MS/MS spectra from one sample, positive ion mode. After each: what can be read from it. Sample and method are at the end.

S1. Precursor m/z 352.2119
285.1486 100 C18H21O3+
303.1593 85 C18H23O4+
257.1536 76 C17H21O2+
275.1643 74 C17H23O3+
231.1743 48 C16H23O+
271.1696 32 C18H23O2+
243.1745 27 C17H23O+
317.1748 27 C19H25O4+
229.1587 22 C16H21O+
335.1853 20 C19H27O5+
259.1695 20 C17H23O2+
239.1430 18 C17H19O+
211.1481 17 C16H19+
352.2150 15 precursor
Annotation: The ion is C19H30NO5+. Estimated probability 1.00. Eluted at 591 s.

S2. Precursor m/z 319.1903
319.1910 100 precursor
301.1801 64 C19H25O3+
287.1647 61 C18H23O3+
273.1855 47 C18H25O2+
107.0859 39 C8H11+
301.1435 38
109.1017 36 C8H13+
157.1015 36
159.1170 34 C12H15+
259.1696 34 C17H23O2+
121.1015 34 C9H13+
119.0859 33 C9H11+
171.1172 32 C13H15+
95.0861 30 C7H11+
Annotation: The ion is C19H27O4+. Estimated probability 1.00. Eluted at 589 s.

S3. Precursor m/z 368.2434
333.2060 100 C20H29O4+
315.1952 62
273.1852 29 C18H25O2+
305.2110 28
185.1323 28 C14H17+
171.1170 27 C13H15+
95.0862 26 C7H11+
297.1851 26 C20H25O2+
231.1377 26
291.1952 25
123.0808 24 C8H11O+
189.1282 23 C13H17O+
353.1861 23
109.1017 22 C8H13+
Annotation: Ion C20H34NO5+, likely [M+NH4]+ of C20H30O5; structure open. Estimated probability 0.97. Eluted at 590 s.

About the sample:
Source given for the study: environmental samples
Acquired on: Q Exactive
Preparation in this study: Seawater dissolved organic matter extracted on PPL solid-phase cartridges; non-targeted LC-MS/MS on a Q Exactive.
Extract: PPL solid-phase extraction
Material: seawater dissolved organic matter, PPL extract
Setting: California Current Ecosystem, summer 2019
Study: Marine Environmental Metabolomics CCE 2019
